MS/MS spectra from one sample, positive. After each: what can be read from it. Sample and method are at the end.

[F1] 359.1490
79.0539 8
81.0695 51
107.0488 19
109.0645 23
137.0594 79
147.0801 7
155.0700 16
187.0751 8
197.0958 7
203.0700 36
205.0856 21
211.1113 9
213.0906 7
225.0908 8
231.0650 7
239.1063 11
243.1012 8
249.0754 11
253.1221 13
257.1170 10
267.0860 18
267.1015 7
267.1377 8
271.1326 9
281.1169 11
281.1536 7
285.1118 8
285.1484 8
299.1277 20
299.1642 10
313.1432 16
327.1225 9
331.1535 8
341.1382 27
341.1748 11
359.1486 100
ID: Composition C20H23O6+; not identified further. Confidence 1.00. Retention 7.1 min.
Assigned peaks: m/z 359.1486 C20H23O6+ (precursor); m/z 341.1382 C20H21O5+ (H2O lost); m/z 331.1535 C19H23O5+ (CO lost); m/z 327.1225 C19H19O5+ (CH4O lost); m/z 313.1432 C19H21O4+ (CH2O2 lost); m/z 299.1277 C18H19O4+ (C2H4O2 lost); m/z 285.1484 C18H21O3+ (C2H2O3 lost); m/z 285.1118 C17H17O4+ (C3H6O2 lost); m/z 281.1536 C19H21O2+ (CH2O4 lost); m/z 281.1169 C18H17O3+ (C2H6O3 lost); m/z 271.1326 C17H19O3+ (C3H4O3 lost); m/z 267.1377 C18H19O2+ (C2H4O4 lost); m/z 267.1015 C17H15O3+ (C3H8O3 lost); m/z 267.0860 C13H15O6+ (C7H8 lost); m/z 257.1170 C16H17O3+; m/z 253.1221 C17H17O2+; m/z 249.0754 C13H13O5+; m/z 243.1012 C15H15O3+; m/z 239.1063 C16H15O2+; m/z 231.0650 C13H11O4+; m/z 225.0908 C15H13O2+; m/z 213.0906 C14H13O2+; m/z 211.1113 C15H15O+; m/z 205.0856 C12H13O3+; m/z 203.0700 C12H11O3+; m/z 197.0958 C14H13O+; m/z 187.0751 C12H11O2+; m/z 155.0700 C8H11O3+; m/z 147.0801 C10H11O+; m/z 137.0594 C8H9O2+; m/z 109.0645 C7H9O+; m/z 107.0488 C7H7O+; m/z 81.0695 C6H9+; m/z 79.0539 C6H7+

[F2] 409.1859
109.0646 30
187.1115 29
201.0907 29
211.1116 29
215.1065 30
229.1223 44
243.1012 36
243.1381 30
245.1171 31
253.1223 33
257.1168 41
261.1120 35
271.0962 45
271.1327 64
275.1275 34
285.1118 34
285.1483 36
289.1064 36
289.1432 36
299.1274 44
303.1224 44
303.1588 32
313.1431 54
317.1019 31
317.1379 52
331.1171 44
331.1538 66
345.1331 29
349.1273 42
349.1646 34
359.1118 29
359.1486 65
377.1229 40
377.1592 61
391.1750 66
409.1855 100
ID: Composition C21H29O8+; not identified further. Confidence 0.99. Retention 7.0 min.
Assigned peaks: m/z 409.1855 C21H29O8+ (precursor); m/z 391.1750 C21H27O7+ (H2O lost); m/z 377.1592 C20H25O7+ (CH4O lost); m/z 359.1486 C20H23O6+ (CH6O2 lost); m/z 349.1646 C19H25O6+ (C2H4O2 lost); m/z 349.1273 C18H21O7+ (C3H8O lost); m/z 345.1331 C19H21O6+ (C2H8O2 lost); m/z 331.1538 C19H23O5+ (C2H6O3 lost); m/z 331.1171 C18H19O6+ (C3H10O2 lost); m/z 317.1379 C18H21O5+ (C3H8O3 lost); m/z 313.1431 C19H21O4+ (C2H8O4 lost); m/z 303.1588 C18H23O4+; m/z 303.1224 C17H19O5+; m/z 299.1274 C18H19O4+; m/z 289.1432 C17H21O4+; m/z 289.1064 C16H17O5+; m/z 285.1483 C18H21O3+; m/z 275.1275 C16H19O4+; m/z 271.1327 C17H19O3+; m/z 261.1120 C15H17O4+; m/z 257.1168 C16H17O3+; m/z 245.1171 C15H17O3+; m/z 243.1381 C16H19O2+; m/z 243.1012 C15H15O3+; m/z 229.1223 C15H17O2+; m/z 215.1065 C14H15O2+; m/z 211.1116 C15H15O+; m/z 201.0907 C13H13O2+; m/z 187.1115 C13H15O+; m/z 109.0646 C7H9O+

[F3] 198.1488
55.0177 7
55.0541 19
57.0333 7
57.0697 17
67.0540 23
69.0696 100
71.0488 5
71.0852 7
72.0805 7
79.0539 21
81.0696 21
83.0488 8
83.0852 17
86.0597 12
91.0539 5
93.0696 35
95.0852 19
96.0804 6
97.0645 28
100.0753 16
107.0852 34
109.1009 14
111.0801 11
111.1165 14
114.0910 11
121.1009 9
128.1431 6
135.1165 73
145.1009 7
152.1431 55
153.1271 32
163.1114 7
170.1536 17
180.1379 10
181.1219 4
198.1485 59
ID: Composition C11H20NO2+; not identified further. Confidence 1.00. Retention 7.1 min.
Assigned peaks: m/z 198.1485 C11H20NO2+ (precursor); m/z 181.1219 C11H17O2+ (NH3 lost); m/z 180.1379 C11H18NO+ (H2O lost); m/z 170.1536 C10H20NO+ (CO lost); m/z 163.1114 C11H15O+ (H2O + NH3 lost); m/z 153.1271 C10H17O+ (CH3NO lost); m/z 152.1431 C10H18N+ (CH2O2 lost); m/z 145.1009 C11H13+ (2 H2O + NH3 lost); m/z 135.1165 C10H15+ (CH5NO2 lost); m/z 128.1431 C8H18N+ (C3H2O2 lost); m/z 121.1009 C9H13+ (C2H7NO2 lost); m/z 114.0910 C6H12NO+ (C5H8O lost); m/z 111.1165 C8H15+ (C3H5NO2 lost); m/z 111.0801 C7H11O+ (C4H9NO lost); m/z 109.1009 C8H13+ (C3H7NO2 lost); m/z 107.0852 C8H11+ (C3H9NO2 lost); m/z 100.0753 C5H10NO+ (C6H10O lost); m/z 97.0645 C6H9O+; m/z 96.0804 C6H10N+; m/z 95.0852 C7H11+; m/z 93.0696 C7H9+; m/z 91.0539 C7H7+; m/z 86.0597 C4H8NO+; m/z 83.0852 C6H11+; m/z 83.0488 C5H7O+; m/z 81.0696 C6H9+; m/z 79.0539 C6H7+; m/z 72.0805 C4H10N+; m/z 71.0852 C5H11+; m/z 71.0488 C4H7O+; m/z 69.0696 C5H9+; m/z 67.0540 C5H7+; m/z 57.0697 C4H9+; m/z 57.0333 C3H5O+; m/z 55.0541 C4H7+; m/z 55.0177 C3H3O+

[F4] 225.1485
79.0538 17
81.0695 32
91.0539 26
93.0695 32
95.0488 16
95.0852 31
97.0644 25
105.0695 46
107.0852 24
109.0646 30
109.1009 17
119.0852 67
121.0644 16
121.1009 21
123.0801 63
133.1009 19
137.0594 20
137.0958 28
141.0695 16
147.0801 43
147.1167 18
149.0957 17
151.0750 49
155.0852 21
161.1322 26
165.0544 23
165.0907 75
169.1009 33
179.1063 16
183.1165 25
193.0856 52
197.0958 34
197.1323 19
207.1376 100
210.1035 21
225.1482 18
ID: Composition C13H21O3+; not identified further. Confidence 1.00. Retention 7.1 min.
Assigned peaks: m/z 225.1482 C13H21O3+ (precursor); m/z 207.1376 C13H19O2+ (H2O lost); m/z 179.1063 C11H15O2+ (C2H6O lost); m/z 165.0907 C10H13O2+ (C3H8O lost); m/z 161.1322 C12H17+ (CH2O2 + H2O lost); m/z 155.0852 C12H11+ (CH10O3 lost); m/z 151.0750 C9H11O2+ (C4H10O lost); m/z 149.0957 C10H13O+ (C3H8O2 lost); m/z 147.1167 C11H15+ (C2H6O3 lost); m/z 147.0801 C10H11O+ (C3H10O2 lost); m/z 141.0695 C11H9+ (C2H12O3 lost); m/z 137.0958 C9H13O+ (C4H8O2 lost); m/z 137.0594 C8H9O2+ (C5H12O lost); m/z 133.1009 C10H13+ (C3H8O3 lost); m/z 123.0801 C8H11O+; m/z 121.1009 C9H13+; m/z 121.0644 C8H9O+; m/z 119.0852 C9H11+; m/z 109.1009 C8H13+; m/z 109.0646 C7H9O+; m/z 107.0852 C8H11+; m/z 105.0695 C8H9+; m/z 97.0644 C6H9O+; m/z 95.0852 C7H11+; m/z 95.0488 C6H7O+; m/z 93.0695 C7H9+; m/z 91.0539 C7H7+; m/z 81.0695 C6H9+; m/z 79.0538 C6H7+

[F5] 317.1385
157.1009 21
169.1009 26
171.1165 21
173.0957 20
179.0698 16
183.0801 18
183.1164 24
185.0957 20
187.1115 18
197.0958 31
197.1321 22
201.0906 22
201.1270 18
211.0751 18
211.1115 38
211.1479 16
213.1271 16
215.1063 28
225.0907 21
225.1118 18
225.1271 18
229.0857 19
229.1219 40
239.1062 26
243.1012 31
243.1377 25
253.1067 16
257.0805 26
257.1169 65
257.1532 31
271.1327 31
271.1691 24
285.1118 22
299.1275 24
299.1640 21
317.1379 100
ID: Composition C18H21O5+; not identified further. Confidence 1.00. Retention 7.1 min.
Assigned peaks: m/z 317.1379 C18H21O5+ (precursor); m/z 299.1275 C18H19O4+ (H2O lost); m/z 285.1118 C17H17O4+ (CH4O lost); m/z 271.1327 C17H19O3+ (CH2O2 lost); m/z 257.1169 C16H17O3+ (C2H4O2 lost); m/z 257.0805 C15H13O4+ (C3H8O lost); m/z 253.1067 C13H17O5+ (C5H4 lost); m/z 243.1377 C16H19O2+ (C2H2O3 lost); m/z 243.1012 C15H15O3+ (C3H6O2 lost); m/z 239.1062 C16H15O2+ (C2H6O3 lost); m/z 229.1219 C15H17O2+ (C3H4O3 lost); m/z 229.0857 C14H13O3+ (C4H8O2 lost); m/z 225.1271 C16H17O+ (C2H4O4 lost); m/z 225.1118 C12H17O4+ (C6H4O lost); m/z 225.0907 C15H13O2+ (C3H8O3 lost); m/z 215.1063 C14H15O2+; m/z 213.1271 C15H17O+; m/z 211.1479 C16H19+; m/z 211.1115 C15H15O+; m/z 211.0751 C14H11O2+; m/z 201.1270 C14H17O+; m/z 201.0906 C13H13O2+; m/z 197.1321 C15H17+; m/z 197.0958 C14H13O+; m/z 187.1115 C13H15O+; m/z 185.0957 C13H13O+; m/z 183.1164 C14H15+; m/z 183.0801 C13H11O+; m/z 179.0698 C10H11O3+; m/z 173.0957 C12H13O+; m/z 171.1165 C13H15+; m/z 169.1009 C13H13+; m/z 157.1009 C12H13+

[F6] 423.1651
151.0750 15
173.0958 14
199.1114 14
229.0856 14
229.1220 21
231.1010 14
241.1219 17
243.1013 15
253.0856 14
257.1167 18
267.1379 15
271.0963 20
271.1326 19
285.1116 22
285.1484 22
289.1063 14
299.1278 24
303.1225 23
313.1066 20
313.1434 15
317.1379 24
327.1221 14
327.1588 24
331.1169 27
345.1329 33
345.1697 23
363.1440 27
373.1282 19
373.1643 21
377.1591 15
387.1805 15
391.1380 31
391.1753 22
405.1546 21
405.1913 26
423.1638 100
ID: C21H27O9+; most likely C21H26O9 as [M+H]+. No structure assigned. Confidence 0.83. Retention 7.1 min.
Assigned peaks: m/z 423.1638 C21H27O9+ (precursor); m/z 405.1546 C21H25O8+ (H2O lost); m/z 391.1380 C20H23O8+ (CH4O lost); m/z 377.1591 C20H25O7+ (CH2O2 lost); m/z 373.1282 C20H21O7+ (CH6O2 lost); m/z 363.1440 C19H23O7+ (C2H4O2 lost); m/z 345.1697 C20H25O5+ (CH2O4 lost); m/z 345.1329 C19H21O6+ (C2H6O3 lost); m/z 331.1169 C18H19O6+ (C3H8O3 lost); m/z 327.1588 C20H23O4+ (CH4O5 lost); m/z 327.1221 C19H19O5+ (C2H8O4 lost); m/z 317.1379 C18H21O5+; m/z 313.1434 C19H21O4+; m/z 313.1066 C18H17O5+; m/z 303.1225 C17H19O5+; m/z 299.1278 C18H19O4+; m/z 289.1063 C16H17O5+; m/z 285.1484 C18H21O3+; m/z 285.1116 C17H17O4+; m/z 271.1326 C17H19O3+; m/z 271.0963 C16H15O4+; m/z 267.1379 C18H19O2+; m/z 257.1167 C16H17O3+; m/z 243.1013 C15H15O3+; m/z 241.1219 C16H17O2+; m/z 231.1010 C14H15O3+; m/z 229.1220 C15H17O2+; m/z 229.0856 C14H13O3+; m/z 199.1114 C14H15O+; m/z 173.0958 C12H13O+; m/z 151.0750 C9H11O2+
Ranked candidates for C21H26O9 [M+H]+: COC(=O)CC1OC(=O)C=C2C1C(O)C1OC(=O)C3(C)C1C2(C)C(O)C1(C)OC13C, p=0.15; C=C(C)C1CC2OC(=O)C34OC5OC(=O)C(OC)C51C23CC1OC(O)C(C)C14OC, p=0.07; COC1C(=O)OC2OC34C(=O)OC5CC(C(C)(C)C)C21C53CC1OC(=O)C(C)C14O, p=0.05; COC(=O)C12OCC34C(CC5C(C)=C(O)C(=O)CC5(C)C3C(O)C1O)OC(=O)CC24 (in silico), p=0.03; none of these, p=0.70

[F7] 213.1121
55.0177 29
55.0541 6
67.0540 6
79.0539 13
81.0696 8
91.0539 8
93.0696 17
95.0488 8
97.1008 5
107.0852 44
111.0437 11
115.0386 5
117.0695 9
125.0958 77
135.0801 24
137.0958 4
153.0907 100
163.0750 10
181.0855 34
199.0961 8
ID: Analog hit: Genipin | COC(=O)C1=COC(O)C2C(CO)=CCC12 | [M+H-H2O]+ | delta +4.0313 | +H4. Ion formula C11H17O4+. Treat the relationship as a lead only. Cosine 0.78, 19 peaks. Retention 7.1 min.
Assigned peaks: m/z 199.0961 C10H15O4+ (CH2 lost); m/z 181.0855 C10H13O3+ (CH4O lost); m/z 163.0750 C10H11O2+ (CH6O2 lost); m/z 153.0907 C9H13O2+ (C2H4O2 lost); m/z 137.0958 C9H13O+ (C2H4O3 lost); m/z 135.0801 C9H11O+ (C2H6O3 lost); m/z 125.0958 C8H13O+ (C3H4O3 lost); m/z 107.0852 C8H11+; m/z 97.1008 C7H13+; m/z 95.0488 C6H7O+; m/z 93.0696 C7H9+; m/z 91.0539 C7H7+; m/z 81.0696 C6H9+; m/z 79.0539 C6H7+; m/z 55.0177 C3H3O+

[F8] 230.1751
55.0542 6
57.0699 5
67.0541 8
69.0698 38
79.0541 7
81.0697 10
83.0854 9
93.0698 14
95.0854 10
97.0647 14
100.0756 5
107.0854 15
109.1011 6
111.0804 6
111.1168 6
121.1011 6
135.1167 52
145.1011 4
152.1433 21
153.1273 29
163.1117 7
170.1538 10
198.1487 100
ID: C12H24NO3+; most likely C12H23NO3 as [M+H]+. No structure assigned. Class: Fatty Acyls. Confidence 0.97. Retention 7.1 min.
Assigned peaks: m/z 198.1487 C11H20NO2+ (CH4O lost); m/z 170.1538 C10H20NO+ (C2H4O2 lost); m/z 163.1117 C11H15O+ (CH9NO2 lost); m/z 153.1273 C10H17O+ (C2H7NO2 lost); m/z 152.1433 C10H18N+ (C2H6O3 lost); m/z 145.1011 C11H13+ (CH11NO3 lost); m/z 135.1167 C10H15+ (C2H9NO3 lost); m/z 121.1011 C9H13+; m/z 111.1168 C8H15+; m/z 111.0804 C7H11O+; m/z 109.1011 C8H13+; m/z 107.0854 C8H11+; m/z 100.0756 C5H10NO+; m/z 97.0647 C6H9O+; m/z 95.0854 C7H11+; m/z 93.0698 C7H9+; m/z 83.0854 C6H11+; m/z 81.0697 C6H9+; m/z 79.0541 C6H7+; m/z 69.0698 C5H9+; m/z 67.0541 C5H7+; m/z 57.0699 C4H9+; m/z 55.0542 C4H7+

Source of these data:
Acquired on: Orbitrap Fusion Lumos
This injection: material: marine dissolved organic matter; method: positive mode, MS2, Orbitrap Fusion Lumos
Study: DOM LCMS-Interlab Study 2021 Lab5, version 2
